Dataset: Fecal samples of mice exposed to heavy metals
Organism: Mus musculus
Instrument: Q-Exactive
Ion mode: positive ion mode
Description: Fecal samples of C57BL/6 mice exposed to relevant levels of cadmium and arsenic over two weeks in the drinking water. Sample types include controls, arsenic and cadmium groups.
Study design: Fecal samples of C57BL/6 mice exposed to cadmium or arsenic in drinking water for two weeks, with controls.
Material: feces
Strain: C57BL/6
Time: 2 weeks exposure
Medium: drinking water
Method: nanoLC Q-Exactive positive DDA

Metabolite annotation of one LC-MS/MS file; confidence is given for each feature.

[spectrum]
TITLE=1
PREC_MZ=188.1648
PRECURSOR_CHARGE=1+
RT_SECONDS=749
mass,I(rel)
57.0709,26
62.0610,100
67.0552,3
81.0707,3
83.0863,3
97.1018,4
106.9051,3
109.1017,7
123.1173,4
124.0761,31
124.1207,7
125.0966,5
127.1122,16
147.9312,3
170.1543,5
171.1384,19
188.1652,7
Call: Ion C10H22NO2+, likely [M+H]+ of C10H21NO2; structure open.
Peaks:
- 57.0709 = C4H9+
- 62.0610 = C2H8NO+
- 109.1017 = C8H13+ (loss of C2H9NO2)
- 125.0966 = C8H13O+ (loss of C2H9NO)
- 127.1122 = C8H15O+ (loss of C2H7NO)
- 170.1543 = C10H20NO+ (loss of H2O)
- 171.1384 = C10H19O2+ (loss of NH3)
- 188.1652 = precursor
Candidates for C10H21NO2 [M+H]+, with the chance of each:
- NAE 8:0, CCCCCCCC(=O)NCCO, p=0.49
- other, p=0.51

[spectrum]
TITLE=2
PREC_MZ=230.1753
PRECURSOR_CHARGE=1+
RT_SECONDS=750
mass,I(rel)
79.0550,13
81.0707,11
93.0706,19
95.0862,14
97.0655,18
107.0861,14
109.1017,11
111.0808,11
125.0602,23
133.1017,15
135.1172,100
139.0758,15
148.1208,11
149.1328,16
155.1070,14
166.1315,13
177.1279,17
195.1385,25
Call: Ion C12H24NO3+, likely [M+NH4]+ of C12H20O3; structure open.
Peaks:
- 79.0550 = C6H7+
- 81.0707 = C6H9+
- 93.0706 = C7H9+
- 95.0862 = C7H11+
- 97.0655 = C6H9O+
- 107.0861 = C8H11+
- 109.1017 = C8H13+
- 111.0808 = C7H11O+
- 125.0602 = C7H9O2+
- 133.1017 = C10H13+ (loss of C2H11NO3)
- 135.1172 = C10H15+ (loss of C2H9NO3)
- 149.1328 = C11H17+ (loss of CH7NO3)
- 155.1070 = C9H15O2+ (loss of C3H9NO)
- 177.1279 = C12H17O+ (loss of 2 H2O + NH3)
- 195.1385 = C12H19O2+ (loss of H2O + NH3)
Candidates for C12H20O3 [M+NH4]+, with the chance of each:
- Dihydrojasmonic Acid, CCCCCC1C(=O)CCC1CC(=O)O, p=0.33
- other, p=0.67

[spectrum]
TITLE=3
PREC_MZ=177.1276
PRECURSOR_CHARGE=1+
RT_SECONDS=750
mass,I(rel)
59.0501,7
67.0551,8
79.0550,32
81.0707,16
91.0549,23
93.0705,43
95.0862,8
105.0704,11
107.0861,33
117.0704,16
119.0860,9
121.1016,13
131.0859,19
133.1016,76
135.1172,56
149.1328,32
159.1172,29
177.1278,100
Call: The ion is C12H17O+.
Peaks:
- 59.0501 = C3H7O+
- 67.0551 = C5H7+
- 79.0550 = C6H7+ (loss of C6H10O)
- 81.0707 = C6H9+ (loss of C6H8O)
- 91.0549 = C7H7+ (loss of C5H10O)
- 93.0705 = C7H9+ (loss of C5H8O)
- 95.0862 = C7H11+ (loss of C5H6O)
- 105.0704 = C8H9+ (loss of C4H8O)
- 107.0861 = C8H11+ (loss of C4H6O)
- 117.0704 = C9H9+ (loss of C3H8O)
- 119.0860 = C9H11+ (loss of C3H6O)
- 121.1016 = C9H13+ (loss of C3H4O)
- 131.0859 = C10H11+ (loss of C2H6O)
- 133.1016 = C10H13+ (loss of C2H4O)
- 135.1172 = C10H15+ (loss of C2H2O)
- 149.1328 = C11H17+ (loss of CO)
- 159.1172 = C12H15+ (loss of H2O)
- 177.1278 = precursor

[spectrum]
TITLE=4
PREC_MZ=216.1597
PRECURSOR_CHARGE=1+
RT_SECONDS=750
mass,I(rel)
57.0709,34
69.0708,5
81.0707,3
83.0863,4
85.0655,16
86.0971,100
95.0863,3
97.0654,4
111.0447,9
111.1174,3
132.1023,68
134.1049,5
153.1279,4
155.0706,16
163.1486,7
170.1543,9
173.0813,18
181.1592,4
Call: Ion C11H22NO3+, likely [M+H]+ of C11H21NO3; structure open.
Peaks:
- 57.0709 = C4H9+
- 69.0708 = C5H9+
- 85.0655 = C5H9O+
- 86.0971 = C5H12N+
- 97.0654 = C6H9O+
- 111.0447 = C6H7O2+
- 132.1023 = C6H14NO2+ (loss of C5H8O)
- 153.1279 = C10H17O+ (loss of CH5NO2)
- 170.1543 = C10H20NO+ (loss of CH2O2)

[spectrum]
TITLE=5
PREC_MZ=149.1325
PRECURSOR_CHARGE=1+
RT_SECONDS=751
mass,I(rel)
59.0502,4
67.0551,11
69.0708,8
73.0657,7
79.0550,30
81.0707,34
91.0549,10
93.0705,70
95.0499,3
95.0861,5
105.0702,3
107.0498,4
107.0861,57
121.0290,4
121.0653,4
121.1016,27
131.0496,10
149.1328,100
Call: The ion is C11H17+.
Peaks:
- 67.0551 = C5H7+ (loss of C6H10)
- 69.0708 = C5H9+ (loss of C6H8)
- 79.0550 = C6H7+ (loss of C5H10)
- 81.0707 = C6H9+ (loss of C5H8)
- 91.0549 = C7H7+ (loss of C4H10)
- 93.0705 = C7H9+ (loss of C4H8)
- 95.0861 = C7H11+ (loss of C4H6)
- 105.0702 = C8H9+ (loss of C3H8)
- 107.0861 = C8H11+ (loss of C3H6)
- 121.1016 = C9H13+ (loss of C2H4)
- 149.1328 = precursor

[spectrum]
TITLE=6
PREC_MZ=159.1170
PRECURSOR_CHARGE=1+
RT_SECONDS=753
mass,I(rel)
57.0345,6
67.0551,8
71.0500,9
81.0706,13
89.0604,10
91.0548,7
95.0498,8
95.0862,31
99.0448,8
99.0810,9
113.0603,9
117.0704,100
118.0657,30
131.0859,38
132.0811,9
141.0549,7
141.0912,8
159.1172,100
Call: The ion is C12H15+.
Peaks:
- 67.0551 = C5H7+ (loss of C7H8)
- 81.0706 = C6H9+ (loss of C6H6)
- 91.0548 = C7H7+ (loss of C5H8)
- 95.0862 = C7H11+ (loss of C5H4)
- 117.0704 = C9H9+ (loss of C3H6)
- 131.0859 = C10H11+ (loss of C2H4)
- 159.1172 = precursor

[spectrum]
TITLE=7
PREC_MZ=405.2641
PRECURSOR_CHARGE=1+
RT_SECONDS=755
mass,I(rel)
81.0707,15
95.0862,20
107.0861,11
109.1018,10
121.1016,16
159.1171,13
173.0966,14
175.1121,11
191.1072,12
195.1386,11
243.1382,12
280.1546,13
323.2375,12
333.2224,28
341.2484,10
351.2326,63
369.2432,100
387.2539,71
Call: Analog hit: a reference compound | CC(CCC(=O)O)C1CCC2C3C(=O)C(O)C4CC(O)CCC4(C)C3CCC12C | [M+H]+ | delta -2.0157 | -H2. 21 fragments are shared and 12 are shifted. That gives C24H36O5 ([M+H]+). The link is tentative.
Peaks:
- 81.0707 = C6H9+
- 95.0862 = C7H11+
- 107.0861 = C8H11+
- 109.1018 = C8H13+
- 121.1016 = C9H13+
- 159.1171 = C12H15+
- 173.0966 = C12H13O+
- 175.1121 = C12H15O+
- 191.1072 = C12H15O2+
- 195.1386 = C12H19O2+
- 323.2375 = C23H31O+ (loss of CH6O4)
- 333.2224 = C24H29O+ (loss of H8O4)
- 341.2484 = C23H33O2+ (loss of CH2O2 + H2O)
- 351.2326 = C24H31O2+ (loss of 3 H2O)
- 369.2432 = C24H33O3+ (loss of 2 H2O)
- 387.2539 = C24H35O4+ (loss of H2O)

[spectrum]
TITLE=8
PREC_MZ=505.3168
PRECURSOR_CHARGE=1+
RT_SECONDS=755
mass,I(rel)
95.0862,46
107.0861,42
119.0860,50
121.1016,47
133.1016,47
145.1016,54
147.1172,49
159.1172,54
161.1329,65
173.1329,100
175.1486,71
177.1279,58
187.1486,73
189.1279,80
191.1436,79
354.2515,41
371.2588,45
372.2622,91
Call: Ion C29H45O7+, likely [M+H]+ of C29H44O7; structure open.
Peaks:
- 95.0862 = C7H11+
- 107.0861 = C8H11+
- 119.0860 = C9H11+
- 121.1016 = C9H13+
- 133.1016 = C10H13+
- 145.1016 = C11H13+
- 147.1172 = C11H15+
- 159.1172 = C12H15+
- 161.1329 = C12H17+
- 173.1329 = C13H17+
- 175.1486 = C13H19+
- 177.1279 = C12H17O+
- 187.1486 = C14H19+
- 189.1279 = C13H17O+
- 191.1436 = C13H19O+
- 371.2588 = C24H35O3+

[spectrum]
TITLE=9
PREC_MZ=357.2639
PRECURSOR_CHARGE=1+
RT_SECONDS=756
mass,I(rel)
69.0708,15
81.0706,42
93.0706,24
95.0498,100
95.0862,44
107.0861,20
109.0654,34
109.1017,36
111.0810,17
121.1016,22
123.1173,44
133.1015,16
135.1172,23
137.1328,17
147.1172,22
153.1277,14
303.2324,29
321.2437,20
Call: Ion C20H37O5+, likely [M+H]+ of C20H36O5; structure open.
Peaks:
- 69.0708 = C5H9+
- 81.0706 = C6H9+
- 93.0706 = C7H9+
- 95.0498 = C6H7O+
- 95.0862 = C7H11+
- 107.0861 = C8H11+
- 109.0654 = C7H9O+
- 109.1017 = C8H13+
- 111.0810 = C7H11O+
- 121.1016 = C9H13+
- 123.1173 = C9H15+
- 133.1015 = C10H13+
- 135.1172 = C10H15+
- 137.1328 = C10H17+
- 147.1172 = C11H15+
- 153.1277 = C10H17O+
- 303.2324 = C20H31O2+ (loss of 3 H2O)
- 321.2437 = C20H33O3+ (loss of 2 H2O)

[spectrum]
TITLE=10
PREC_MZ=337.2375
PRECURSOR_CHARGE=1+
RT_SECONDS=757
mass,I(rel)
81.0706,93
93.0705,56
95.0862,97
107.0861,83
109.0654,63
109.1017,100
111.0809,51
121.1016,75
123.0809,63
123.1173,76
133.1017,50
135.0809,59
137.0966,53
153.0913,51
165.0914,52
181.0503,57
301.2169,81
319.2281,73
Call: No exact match. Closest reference: FA 18:2;O3 ([M+H-2H2O]+ 293.2111), shifted by +44.0262 (+C2H4O). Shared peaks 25, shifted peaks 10. Ion formula C20H33O4+. The link is tentative.
Peaks:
- 81.0706 = C6H9+
- 93.0705 = C7H9+
- 95.0862 = C7H11+
- 107.0861 = C8H11+
- 109.0654 = C7H9O+
- 109.1017 = C8H13+
- 111.0809 = C7H11O+
- 121.1016 = C9H13+
- 123.0809 = C8H11O+
- 123.1173 = C9H15+
- 133.1017 = C10H13+
- 135.0809 = C9H11O+
- 137.0966 = C9H13O+
- 153.0913 = C9H13O2+
- 165.0914 = C10H13O2+
- 301.2169 = C20H29O2+ (loss of 2 H2O)
- 319.2281 = C20H31O3+ (loss of H2O)

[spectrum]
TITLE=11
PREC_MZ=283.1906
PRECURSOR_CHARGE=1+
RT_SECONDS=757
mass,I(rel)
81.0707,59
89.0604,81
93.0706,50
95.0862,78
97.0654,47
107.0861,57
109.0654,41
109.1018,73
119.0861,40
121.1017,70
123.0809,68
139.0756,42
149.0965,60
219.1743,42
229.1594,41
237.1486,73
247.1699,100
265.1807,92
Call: Ion C16H27O4+, likely [M+H]+ of C16H26O4; structure open.
Peaks:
- 81.0707 = C6H9+
- 93.0706 = C7H9+
- 95.0862 = C7H11+
- 97.0654 = C6H9O+
- 107.0861 = C8H11+
- 109.0654 = C7H9O+
- 109.1018 = C8H13+
- 119.0861 = C9H11+
- 121.1017 = C9H13+
- 123.0809 = C8H11O+
- 139.0756 = C8H11O2+
- 149.0965 = C10H13O+
- 229.1594 = C16H21O+ (loss of 3 H2O)
- 237.1486 = C14H21O3+ (loss of C2H6O)
- 247.1699 = C16H23O2+ (loss of 2 H2O)
- 265.1807 = C16H25O3+ (loss of H2O)

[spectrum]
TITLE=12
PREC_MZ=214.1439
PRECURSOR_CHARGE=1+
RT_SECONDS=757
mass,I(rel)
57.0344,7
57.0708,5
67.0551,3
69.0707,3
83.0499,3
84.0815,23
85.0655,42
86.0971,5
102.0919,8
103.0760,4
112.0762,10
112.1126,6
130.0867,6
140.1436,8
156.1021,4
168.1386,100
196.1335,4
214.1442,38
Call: Ion C11H20NO3+, likely [M+H]+ of C11H19NO3; structure open.
Peaks:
- 57.0344 = C3H5O+
- 57.0708 = C4H9+
- 84.0815 = C5H10N+
- 85.0655 = C5H9O+
- 86.0971 = C5H12N+
- 102.0919 = C5H12NO+
- 112.0762 = C6H10NO+
- 112.1126 = C7H14N+
- 130.0867 = C6H12NO2+ (loss of C5H8O)
- 140.1436 = C9H18N+ (loss of C2H2O3)
- 168.1386 = C10H18NO+ (loss of CH2O2)
- 214.1442 = precursor

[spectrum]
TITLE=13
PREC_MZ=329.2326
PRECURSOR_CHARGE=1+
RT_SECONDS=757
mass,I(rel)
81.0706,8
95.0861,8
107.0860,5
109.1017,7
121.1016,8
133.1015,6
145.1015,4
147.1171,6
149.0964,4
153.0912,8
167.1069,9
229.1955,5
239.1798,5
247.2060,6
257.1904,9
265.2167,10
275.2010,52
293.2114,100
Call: Ion C18H33O5+, likely [M+H]+ of C18H32O5; structure open.
Peaks:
- 81.0706 = C6H9+
- 95.0861 = C7H11+
- 107.0860 = C8H11+
- 109.1017 = C8H13+
- 121.1016 = C9H13+
- 133.1015 = C10H13+
- 145.1015 = C11H13+
- 147.1171 = C11H15+
- 149.0964 = C10H13O+
- 153.0912 = C9H13O2+
- 167.1069 = C10H15O2+
- 229.1955 = C17H25+
- 239.1798 = C18H23+ (loss of H10O5)
- 247.2060 = C17H27O+ (loss of CH6O4)
- 257.1904 = C18H25O+ (loss of H8O4)
- 265.2167 = C17H29O2+ (loss of CH2O2 + H2O)
- 275.2010 = C18H27O2+ (loss of 3 H2O)
- 293.2114 = C18H29O3+ (loss of 2 H2O)

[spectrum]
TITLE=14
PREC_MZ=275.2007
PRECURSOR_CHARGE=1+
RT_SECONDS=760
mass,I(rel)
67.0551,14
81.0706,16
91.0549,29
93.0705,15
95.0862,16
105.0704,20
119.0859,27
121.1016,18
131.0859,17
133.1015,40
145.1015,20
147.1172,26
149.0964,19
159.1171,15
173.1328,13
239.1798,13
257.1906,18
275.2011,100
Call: The ion is C18H27O2+.
Peaks:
- 67.0551 = C5H7+
- 81.0706 = C6H9+
- 91.0549 = C7H7+
- 93.0705 = C7H9+
- 95.0862 = C7H11+
- 105.0704 = C8H9+
- 119.0859 = C9H11+
- 121.1016 = C9H13+
- 131.0859 = C10H11+
- 133.1015 = C10H13+
- 145.1015 = C11H13+
- 147.1172 = C11H15+
- 149.0964 = C10H13O+
- 159.1171 = C12H15+
- 173.1328 = C13H17+
- 239.1798 = C18H23+ (loss of 2 H2O)
- 257.1906 = C18H25O+ (loss of H2O)
- 275.2011 = precursor

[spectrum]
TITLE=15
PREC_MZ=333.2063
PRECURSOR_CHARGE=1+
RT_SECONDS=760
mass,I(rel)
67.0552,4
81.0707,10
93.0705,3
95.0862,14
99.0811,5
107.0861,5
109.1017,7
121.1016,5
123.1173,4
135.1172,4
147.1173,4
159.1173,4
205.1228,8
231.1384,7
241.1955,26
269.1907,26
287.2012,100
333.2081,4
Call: Ion C20H29O4+, likely [M+H]+ of C20H28O4; structure open.
Peaks:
- 81.0707 = C6H9+
- 95.0862 = C7H11+
- 99.0811 = C6H11O+
- 107.0861 = C8H11+
- 109.1017 = C8H13+
- 121.1016 = C9H13+
- 159.1173 = C12H15+
- 205.1228 = C13H17O2+
- 231.1384 = C15H19O2+
- 241.1955 = C18H25+ (loss of C2H4O4)
- 269.1907 = C19H25O+ (loss of CH2O2 + H2O)
- 287.2012 = C19H27O2+ (loss of CH2O2)
- 333.2081 = precursor
Candidates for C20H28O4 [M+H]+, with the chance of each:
- Gibberellin A12, C=C1CC23CC1CCC2C1(C)CCCC(C)(C(=O)O)C1C3C(=O)O, p=0.09
- pinusolidic acid, C=C1CCC2C(C)(C(=O)O)CCCC2(C)C1CCC1=CCOC1=O, p=0.03
- other, p=0.88

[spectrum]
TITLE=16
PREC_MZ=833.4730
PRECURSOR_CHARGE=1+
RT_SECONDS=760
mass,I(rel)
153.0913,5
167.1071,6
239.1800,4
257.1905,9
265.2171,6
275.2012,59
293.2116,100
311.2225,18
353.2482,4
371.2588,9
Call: No confident match or formula.

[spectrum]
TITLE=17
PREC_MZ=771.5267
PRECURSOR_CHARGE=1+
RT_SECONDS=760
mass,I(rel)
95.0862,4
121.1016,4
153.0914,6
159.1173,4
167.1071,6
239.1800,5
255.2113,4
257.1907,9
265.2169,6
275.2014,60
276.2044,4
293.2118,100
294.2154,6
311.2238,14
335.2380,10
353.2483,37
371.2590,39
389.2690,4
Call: No confident match or formula.

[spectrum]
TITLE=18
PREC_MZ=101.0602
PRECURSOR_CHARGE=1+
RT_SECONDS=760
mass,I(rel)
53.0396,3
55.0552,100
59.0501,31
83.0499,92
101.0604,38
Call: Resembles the [M+H]+ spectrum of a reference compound (Cc1cc(O)c(C)o1, m/z 113.0597); the precursor differs by -C. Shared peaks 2, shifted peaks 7. Ion C5H9O2+, neutral C5H8O2. The link is tentative.
Peaks:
- 53.0396 = C4H5+ (loss of CH4O2)
- 55.0552 = C4H7+ (loss of CH2O2)
- 59.0501 = C3H7O+ (loss of C2H2O)
- 83.0499 = C5H7O+ (loss of H2O)
- 101.0604 = precursor

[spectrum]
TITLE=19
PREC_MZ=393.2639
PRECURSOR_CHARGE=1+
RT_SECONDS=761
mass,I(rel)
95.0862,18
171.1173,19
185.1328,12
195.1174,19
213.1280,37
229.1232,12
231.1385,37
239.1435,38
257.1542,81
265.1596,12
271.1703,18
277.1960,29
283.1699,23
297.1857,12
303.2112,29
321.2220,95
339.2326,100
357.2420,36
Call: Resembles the [M+H]+ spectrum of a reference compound (CC(C=CC(=O)O)C1CCC2C3C(O)C(O)C4CC(O)CCC4(C)C3CCC12C, m/z 407.2792); the precursor differs by -CH2. 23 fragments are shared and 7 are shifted. Formula C23H36O5, [M+H]+. The link is tentative.
Peaks:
- 171.1173 = C13H15+
- 185.1328 = C14H17+
- 195.1174 = C15H15+
- 213.1280 = C15H17O+
- 231.1385 = C15H19O2+
- 277.1960 = C21H25+
- 297.1857 = C20H25O2+ (loss of C3H12O3)
- 303.2112 = C23H27+ (loss of H10O5)
- 321.2220 = C23H29O+ (loss of H8O4)
- 339.2326 = C23H31O2+ (loss of 3 H2O)

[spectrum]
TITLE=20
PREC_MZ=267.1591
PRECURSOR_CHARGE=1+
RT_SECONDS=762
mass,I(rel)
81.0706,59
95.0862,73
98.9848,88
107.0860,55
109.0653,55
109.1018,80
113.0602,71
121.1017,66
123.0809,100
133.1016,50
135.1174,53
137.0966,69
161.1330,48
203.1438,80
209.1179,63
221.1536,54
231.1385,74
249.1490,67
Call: The ion is C15H23O4+.
Peaks:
- 81.0706 = C6H9+
- 95.0862 = C7H11+
- 107.0860 = C8H11+
- 109.0653 = C7H9O+
- 109.1018 = C8H13+
- 113.0602 = C6H9O2+
- 121.1017 = C9H13+
- 123.0809 = C8H11O+
- 133.1016 = C10H13+
- 135.1174 = C10H15+
- 137.0966 = C9H13O+
- 161.1330 = C12H17+
- 203.1438 = C14H19O+ (loss of CH2O2 + H2O)
- 209.1179 = C12H17O3+ (loss of C3H6O)
- 221.1536 = C14H21O2+ (loss of CH2O2)
- 231.1385 = C15H19O2+ (loss of 2 H2O)
- 249.1490 = C15H21O3+ (loss of H2O)
